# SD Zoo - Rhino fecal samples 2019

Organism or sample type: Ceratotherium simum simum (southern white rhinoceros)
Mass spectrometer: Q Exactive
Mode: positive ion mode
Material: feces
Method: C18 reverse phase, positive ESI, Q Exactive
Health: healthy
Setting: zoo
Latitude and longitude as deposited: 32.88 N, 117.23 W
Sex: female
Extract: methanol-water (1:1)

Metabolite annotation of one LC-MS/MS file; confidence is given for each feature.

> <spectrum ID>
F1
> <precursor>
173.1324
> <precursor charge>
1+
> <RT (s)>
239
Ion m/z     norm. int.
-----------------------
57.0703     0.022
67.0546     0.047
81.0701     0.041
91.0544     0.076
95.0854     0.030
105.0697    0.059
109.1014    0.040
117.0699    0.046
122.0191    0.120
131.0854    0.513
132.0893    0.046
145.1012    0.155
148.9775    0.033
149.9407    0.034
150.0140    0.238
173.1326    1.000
Ion formula C13H17+; adduct and structure open. Estimated probability 0.95.
Ranked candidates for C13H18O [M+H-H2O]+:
1,4,4-trimethyl-2,3-dihydronaphthalen-1-ol, CC1(C)CCC(C)(O)c2ccccc21, p=0.06
2-(5,6,7,8-tetrahydronaphthalen-2-yl)propan-2-ol, CC(C)(O)c1ccc2c(c1)CCCC2, p=0.04
2-(5,6,7,8-tetrahydronaphthalen-1-yl)propan-2-ol, CC(C)(O)c1cccc2c1CCCC2, p=0.03
none of these, p=0.87
Annotated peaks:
173.1326 C13H17+ precursor
145.1012 C11H13+ (C2H4 lost)
131.0854 C10H11+ (C3H6 lost)
117.0699 C9H9+ (C4H8 lost)
109.1014 C8H13+ (C5H4 lost)
105.0697 C8H9+ (C5H8 lost)
95.0854 C7H11+ (C6H6 lost)
91.0544 C7H7+ (C6H10 lost)
81.0701 C6H9+ (C7H8 lost)
67.0546 C5H7+
57.0703 C4H9+

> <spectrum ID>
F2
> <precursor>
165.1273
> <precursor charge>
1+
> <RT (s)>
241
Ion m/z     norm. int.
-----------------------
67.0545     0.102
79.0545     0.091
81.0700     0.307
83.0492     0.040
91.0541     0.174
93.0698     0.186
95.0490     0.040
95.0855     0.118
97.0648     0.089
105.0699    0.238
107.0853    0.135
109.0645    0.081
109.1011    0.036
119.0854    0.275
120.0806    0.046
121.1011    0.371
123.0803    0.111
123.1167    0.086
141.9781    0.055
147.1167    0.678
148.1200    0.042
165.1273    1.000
Ion formula C11H17O+; adduct and structure open. Likely class: Organooxygen compounds. Estimated probability 1.00.
Annotated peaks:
165.1273 C11H17O+ precursor
147.1167 C11H15+ (H2O lost)
123.1167 C9H15+ (C2H2O lost)
123.0803 C8H11O+ (C3H6 lost)
121.1011 C9H13+ (C2H4O lost)
119.0854 C9H11+ (C2H6O lost)
109.1011 C8H13+ (C3H4O lost)
109.0645 C7H9O+ (C4H8 lost)
107.0853 C8H11+ (C3H6O lost)
105.0699 C8H9+ (C3H8O lost)
97.0648 C6H9O+ (C5H8 lost)
95.0855 C7H11+ (C4H6O lost)
95.0490 C6H7O+ (C5H10 lost)
93.0698 C7H9+ (C4H8O lost)
91.0541 C7H7+ (C4H10O lost)
83.0492 C5H7O+ (C6H10 lost)
81.0700 C6H9+ (C5H8O lost)
79.0545 C6H7+ (C5H10O lost)
67.0545 C5H7+ (C6H10O lost)

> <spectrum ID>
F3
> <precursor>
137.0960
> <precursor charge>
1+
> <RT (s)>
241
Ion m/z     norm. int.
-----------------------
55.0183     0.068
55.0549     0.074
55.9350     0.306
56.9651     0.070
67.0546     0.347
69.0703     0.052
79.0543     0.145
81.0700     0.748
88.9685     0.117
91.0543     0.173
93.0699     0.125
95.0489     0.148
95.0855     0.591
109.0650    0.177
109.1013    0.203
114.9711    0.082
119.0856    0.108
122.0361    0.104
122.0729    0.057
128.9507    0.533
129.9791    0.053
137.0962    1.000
Ion formula C9H13O+; adduct and structure open. Estimated probability 1.00.
Annotated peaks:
137.0962 C9H13O+ precursor
119.0856 C9H11+ (H2O lost)
109.1013 C8H13+ (CO lost)
109.0650 C7H9O+ (C2H4 lost)
95.0855 C7H11+ (C2H2O lost)
95.0489 C6H7O+ (C3H6 lost)
93.0699 C7H9+ (C2H4O lost)
91.0543 C7H7+ (C2H6O lost)
81.0700 C6H9+ (C3H4O lost)
79.0543 C6H7+ (C3H6O lost)
69.0703 C5H9+ (C4H4O lost)
67.0546 C5H7+ (C4H6O lost)
55.0549 C4H7+ (C5H6O lost)
55.0183 C3H3O+ (C6H10 lost)

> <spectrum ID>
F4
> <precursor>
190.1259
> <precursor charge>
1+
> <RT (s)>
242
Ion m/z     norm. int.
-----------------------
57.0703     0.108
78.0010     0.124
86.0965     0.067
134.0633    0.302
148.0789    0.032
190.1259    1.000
Ion C9H20NOS+, likely [M+H]+ of C9H19NOS; structure open. Estimated probability 0.87.
Annotated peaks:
190.1259 C9H20NOS+ precursor
148.0789 C6H14NOS+ (C3H6 lost)
134.0633 C5H12NOS+ (C4H8 lost)
86.0965 C5H12N+
78.0010 CH4NOS+
57.0703 C4H9+

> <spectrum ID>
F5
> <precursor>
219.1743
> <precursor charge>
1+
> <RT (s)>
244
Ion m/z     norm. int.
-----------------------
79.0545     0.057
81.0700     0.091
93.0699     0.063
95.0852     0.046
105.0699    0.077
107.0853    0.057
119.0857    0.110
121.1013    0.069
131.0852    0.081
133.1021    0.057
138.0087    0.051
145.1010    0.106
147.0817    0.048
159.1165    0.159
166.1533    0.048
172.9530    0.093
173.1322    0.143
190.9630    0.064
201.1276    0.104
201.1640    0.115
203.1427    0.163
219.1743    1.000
Ion formula C15H23O+; adduct and structure open. Estimated probability 1.00.
Annotated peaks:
219.1743 C15H23O+ precursor
203.1427 C14H19O+ (CH4 lost)
201.1640 C15H21+ (H2O lost)
173.1322 C13H17+ (C2H6O lost)
159.1165 C12H15+ (C3H8O lost)
145.1010 C11H13+ (C4H10O lost)
133.1021 C10H13+ (C5H10O lost)
131.0852 C10H11+ (C5H12O lost)
121.1013 C9H13+ (C6H10O lost)
119.0857 C9H11+
107.0853 C8H11+
105.0699 C8H9+
95.0852 C7H11+
93.0699 C7H9+
81.0700 C6H9+
79.0545 C6H7+

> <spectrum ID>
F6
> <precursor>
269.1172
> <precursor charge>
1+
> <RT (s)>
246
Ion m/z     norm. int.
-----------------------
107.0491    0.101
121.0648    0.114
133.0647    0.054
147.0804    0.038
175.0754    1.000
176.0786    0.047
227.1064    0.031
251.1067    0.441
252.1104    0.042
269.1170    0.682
Ion formula C17H17O3+; adduct and structure open. Estimated probability 1.00.
Annotated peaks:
269.1170 C17H17O3+ precursor
251.1067 C17H15O2+ (H2O lost)
175.0754 C11H11O2+ (C6H6O lost)
133.0647 C9H9O+
121.0648 C8H9O+
107.0491 C7H7O+

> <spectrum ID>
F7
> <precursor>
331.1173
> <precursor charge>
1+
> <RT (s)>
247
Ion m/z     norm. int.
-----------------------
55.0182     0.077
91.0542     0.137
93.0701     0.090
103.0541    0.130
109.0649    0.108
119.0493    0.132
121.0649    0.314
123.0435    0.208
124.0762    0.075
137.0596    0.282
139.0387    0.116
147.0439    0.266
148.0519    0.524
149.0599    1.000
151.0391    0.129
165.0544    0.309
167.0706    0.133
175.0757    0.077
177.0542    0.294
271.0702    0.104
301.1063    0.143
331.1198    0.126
Ion formula C18H19O6+; adduct and structure open. Estimated probability 0.96.
Annotated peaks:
331.1198 C18H19O6+ precursor
301.1063 C17H17O5+ (CH2O lost)
177.0542 C10H9O3+
175.0757 C11H11O2+
167.0706 C9H11O3+
165.0544 C9H9O3+
151.0391 C8H7O3+
149.0599 C9H9O2+
148.0519 C9H8O2+•
147.0439 C9H7O2+
139.0387 C7H7O3+
137.0596 C8H9O2+
123.0435 C7H7O2+
121.0649 C8H9O+
119.0493 C8H7O+
109.0649 C7H9O+
103.0541 C8H7+
93.0701 C7H9+
91.0542 C7H7+
55.0182 C3H3O+

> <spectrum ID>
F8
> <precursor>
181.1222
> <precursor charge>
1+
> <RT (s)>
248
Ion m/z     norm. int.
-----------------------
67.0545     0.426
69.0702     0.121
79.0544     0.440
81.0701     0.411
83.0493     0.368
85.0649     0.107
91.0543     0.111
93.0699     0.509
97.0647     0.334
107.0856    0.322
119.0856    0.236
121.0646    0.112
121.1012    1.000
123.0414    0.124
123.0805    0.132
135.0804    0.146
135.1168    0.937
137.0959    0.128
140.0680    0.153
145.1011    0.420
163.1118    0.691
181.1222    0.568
Ion formula C11H17O2+; adduct and structure open. Estimated probability 1.00.
Annotated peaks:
181.1222 C11H17O2+ precursor
163.1118 C11H15O+ (H2O lost)
145.1011 C11H13+ (2 H2O lost)
137.0959 C9H13O+ (C2H4O lost)
135.1168 C10H15+ (CH2O2 lost)
135.0804 C9H11O+ (C2H6O lost)
123.0805 C8H11O+ (C3H6O lost)
121.1012 C9H13+ (C2H4O2 lost)
121.0646 C8H9O+ (C3H8O lost)
119.0856 C9H11+ (C2H6O2 lost)
107.0856 C8H11+ (C3H6O2 lost)
97.0647 C6H9O+ (C5H8O lost)
93.0699 C7H9+ (C4H8O2 lost)
91.0543 C7H7+ (C4H10O2 lost)
85.0649 C5H9O+ (C6H8O lost)
83.0493 C5H7O+ (C6H10O lost)
81.0701 C6H9+
79.0544 C6H7+
69.0702 C5H9+
67.0545 C5H7+
